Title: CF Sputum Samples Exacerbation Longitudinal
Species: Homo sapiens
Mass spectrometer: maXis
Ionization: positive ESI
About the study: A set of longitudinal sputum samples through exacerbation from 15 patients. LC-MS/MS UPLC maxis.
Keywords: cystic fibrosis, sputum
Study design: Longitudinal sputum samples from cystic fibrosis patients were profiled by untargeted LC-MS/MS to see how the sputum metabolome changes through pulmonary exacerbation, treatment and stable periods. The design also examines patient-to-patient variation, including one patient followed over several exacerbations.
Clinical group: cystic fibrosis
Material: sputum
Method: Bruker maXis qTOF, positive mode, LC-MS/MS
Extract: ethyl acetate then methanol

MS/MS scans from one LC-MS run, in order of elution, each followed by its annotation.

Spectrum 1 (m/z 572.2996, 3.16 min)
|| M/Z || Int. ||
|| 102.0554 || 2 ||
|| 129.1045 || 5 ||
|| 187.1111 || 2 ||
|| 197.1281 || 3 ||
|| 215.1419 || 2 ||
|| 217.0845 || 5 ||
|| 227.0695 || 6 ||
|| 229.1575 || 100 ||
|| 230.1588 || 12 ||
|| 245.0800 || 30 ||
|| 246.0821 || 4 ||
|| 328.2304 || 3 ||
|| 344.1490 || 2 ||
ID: Ion C25H42N5O10+, likely [M+H]+ of C25H41N5O10; structure open.

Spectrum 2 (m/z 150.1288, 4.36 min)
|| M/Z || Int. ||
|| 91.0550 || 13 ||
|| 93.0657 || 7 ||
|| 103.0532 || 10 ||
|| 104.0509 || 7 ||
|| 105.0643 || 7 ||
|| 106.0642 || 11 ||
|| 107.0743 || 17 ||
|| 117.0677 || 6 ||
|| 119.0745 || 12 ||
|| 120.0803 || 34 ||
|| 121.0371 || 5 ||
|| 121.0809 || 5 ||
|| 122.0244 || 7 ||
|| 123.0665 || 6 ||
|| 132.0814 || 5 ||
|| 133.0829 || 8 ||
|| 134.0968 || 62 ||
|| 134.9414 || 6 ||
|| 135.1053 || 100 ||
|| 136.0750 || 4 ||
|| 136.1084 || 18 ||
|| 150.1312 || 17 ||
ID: Composition C10H16N+; not identified further. Class: Pyridines and derivatives.

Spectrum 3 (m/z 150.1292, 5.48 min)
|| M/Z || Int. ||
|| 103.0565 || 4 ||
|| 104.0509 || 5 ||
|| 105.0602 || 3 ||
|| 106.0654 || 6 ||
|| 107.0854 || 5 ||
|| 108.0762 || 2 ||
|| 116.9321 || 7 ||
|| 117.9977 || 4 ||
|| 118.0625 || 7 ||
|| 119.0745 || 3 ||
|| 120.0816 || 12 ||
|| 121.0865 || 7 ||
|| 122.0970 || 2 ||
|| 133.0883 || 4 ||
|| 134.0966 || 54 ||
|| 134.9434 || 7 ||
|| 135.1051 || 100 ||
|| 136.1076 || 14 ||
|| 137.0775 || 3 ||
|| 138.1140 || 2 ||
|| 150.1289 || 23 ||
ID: Composition C10H16N+; not identified further. Class: Pyridines and derivatives.

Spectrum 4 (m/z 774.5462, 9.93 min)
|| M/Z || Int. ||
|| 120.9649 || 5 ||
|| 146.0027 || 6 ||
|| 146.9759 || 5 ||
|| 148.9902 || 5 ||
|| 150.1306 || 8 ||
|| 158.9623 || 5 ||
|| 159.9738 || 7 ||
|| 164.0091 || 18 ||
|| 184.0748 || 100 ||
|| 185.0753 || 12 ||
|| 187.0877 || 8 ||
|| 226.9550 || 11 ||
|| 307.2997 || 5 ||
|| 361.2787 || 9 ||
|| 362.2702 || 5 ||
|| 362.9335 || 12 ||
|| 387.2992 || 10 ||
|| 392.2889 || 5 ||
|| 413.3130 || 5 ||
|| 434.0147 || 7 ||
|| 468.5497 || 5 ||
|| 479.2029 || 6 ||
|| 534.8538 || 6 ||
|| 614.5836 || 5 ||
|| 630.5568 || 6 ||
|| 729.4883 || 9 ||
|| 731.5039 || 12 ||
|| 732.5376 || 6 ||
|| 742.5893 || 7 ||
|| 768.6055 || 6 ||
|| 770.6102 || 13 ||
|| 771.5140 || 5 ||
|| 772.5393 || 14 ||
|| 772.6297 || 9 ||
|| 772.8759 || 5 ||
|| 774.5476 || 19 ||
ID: Composition C43H78NNaO7P+; not identified further. Class: Glycerophospholipids. This ion alone may not settle the call.

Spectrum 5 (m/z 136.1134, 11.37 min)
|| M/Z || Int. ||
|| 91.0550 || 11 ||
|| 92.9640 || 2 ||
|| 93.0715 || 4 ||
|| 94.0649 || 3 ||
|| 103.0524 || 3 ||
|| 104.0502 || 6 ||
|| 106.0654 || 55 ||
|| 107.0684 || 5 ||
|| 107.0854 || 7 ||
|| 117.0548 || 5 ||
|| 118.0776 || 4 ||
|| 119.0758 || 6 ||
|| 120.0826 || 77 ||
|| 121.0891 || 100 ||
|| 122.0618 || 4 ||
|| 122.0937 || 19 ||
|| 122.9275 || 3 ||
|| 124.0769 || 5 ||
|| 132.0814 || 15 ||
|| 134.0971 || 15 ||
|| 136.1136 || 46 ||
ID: Composition C9H14N+; not identified further. Class: Pyridines and derivatives.

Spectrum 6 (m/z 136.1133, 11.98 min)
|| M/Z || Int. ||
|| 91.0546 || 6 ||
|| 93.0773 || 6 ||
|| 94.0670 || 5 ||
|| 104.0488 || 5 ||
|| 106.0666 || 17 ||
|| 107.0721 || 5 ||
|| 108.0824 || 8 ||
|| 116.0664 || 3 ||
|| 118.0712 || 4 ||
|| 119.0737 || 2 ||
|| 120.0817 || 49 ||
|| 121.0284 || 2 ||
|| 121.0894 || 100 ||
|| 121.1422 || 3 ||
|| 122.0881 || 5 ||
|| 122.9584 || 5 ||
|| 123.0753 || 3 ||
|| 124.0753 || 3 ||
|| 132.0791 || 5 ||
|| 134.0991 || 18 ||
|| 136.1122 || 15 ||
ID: Composition C9H14N+; not identified further. Class: Pyridines and derivatives.

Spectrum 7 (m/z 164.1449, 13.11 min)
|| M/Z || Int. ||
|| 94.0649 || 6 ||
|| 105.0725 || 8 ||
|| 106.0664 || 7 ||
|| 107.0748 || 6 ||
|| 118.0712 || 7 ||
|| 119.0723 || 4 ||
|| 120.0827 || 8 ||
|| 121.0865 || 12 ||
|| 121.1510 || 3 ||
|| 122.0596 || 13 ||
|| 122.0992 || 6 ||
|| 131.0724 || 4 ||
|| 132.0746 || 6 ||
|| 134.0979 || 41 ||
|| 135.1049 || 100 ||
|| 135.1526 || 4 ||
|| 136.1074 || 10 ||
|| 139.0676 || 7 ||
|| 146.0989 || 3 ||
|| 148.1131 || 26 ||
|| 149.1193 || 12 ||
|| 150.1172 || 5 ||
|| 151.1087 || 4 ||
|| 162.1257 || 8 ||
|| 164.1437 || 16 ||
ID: Ion C11H18N+, likely [M+H]+ of C11H17N; structure open.
